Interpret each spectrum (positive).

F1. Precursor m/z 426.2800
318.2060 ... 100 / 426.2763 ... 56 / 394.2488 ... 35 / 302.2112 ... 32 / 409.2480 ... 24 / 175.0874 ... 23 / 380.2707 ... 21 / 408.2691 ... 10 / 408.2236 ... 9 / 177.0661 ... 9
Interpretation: Unknown. Observed at 2845 s.

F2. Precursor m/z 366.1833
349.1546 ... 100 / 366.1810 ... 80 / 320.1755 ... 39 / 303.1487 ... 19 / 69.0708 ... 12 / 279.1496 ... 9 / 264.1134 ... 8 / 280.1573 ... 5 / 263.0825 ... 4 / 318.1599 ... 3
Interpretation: Not annotated. Observed at 2845 s.

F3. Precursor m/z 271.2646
271.2632 ... 100 "C17H35O2+ (precursor)" / 57.0710 ... 45 "C4H9+" / 103.0760 ... 34 "C5H11O2+ (loss of C12H24)" / 71.0864 ... 28 "C5H11+" / 117.0914 ... 21 "C6H13O2+ (loss of C11H22)" / 69.0709 ... 19 "C5H9+" / 83.0865 ... 16 "C6H11+ (loss of C11H24O2)" / 85.1019 ... 13 "C6H13+ (loss of C11H22O2)" / 97.1019 ... 12 "C7H13+ (loss of C10H22O2)" / 55.0553 ... 9 "C4H7+"
Interpretation: Ion C17H35O2+, likely [M+H]+ of C17H34O2; structure open. Observed at 2845 s.
Candidates for C17H34O2 [M+H]+, with the chance of each: Methyl hexadecanoate, CCCCCCCCCCCCCCCC(=O)OC: 0.38 | something else: 0.62

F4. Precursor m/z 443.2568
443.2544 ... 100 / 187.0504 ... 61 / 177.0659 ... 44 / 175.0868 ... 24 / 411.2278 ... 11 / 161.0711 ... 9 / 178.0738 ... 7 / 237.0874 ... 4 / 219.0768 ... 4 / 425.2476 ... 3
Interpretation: No annotation. Observed at 2846 s.

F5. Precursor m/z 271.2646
271.2632 ... 100 "C17H35O2+ (precursor)" / 57.0710 ... 48 "C4H9+" / 103.0760 ... 45 "C5H11O2+ (loss of C12H24)" / 71.0865 ... 29 "C5H11+" / 117.0914 ... 26 "C6H13O2+ (loss of C11H22)" / 83.0863 ... 21 "C6H11+ (loss of C11H24O2)" / 69.0709 ... 19 "C5H9+" / 85.1019 ... 17 "C6H13+ (loss of C11H22O2)" / 97.1019 ... 15 "C7H13+ (loss of C10H22O2)" / 55.0553 ... 10 "C4H7+"
Interpretation: Ion C17H35O2+, likely [M+H]+ of C17H34O2; structure open. Class: Fatty Acyls. Observed at 2847 s.
Candidates for C17H34O2 [M+H]+, with the chance of each: Methyl hexadecanoate, CCCCCCCCCCCCCCCC(=O)OC: 0.38 | something else: 0.62

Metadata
Organism: Streptomyces coelicolor
Mass spectrometer: Diones UltiMate 3000
Preparation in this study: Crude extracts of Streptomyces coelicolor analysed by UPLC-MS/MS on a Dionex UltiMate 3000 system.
Study: Streptomyces data August 2019
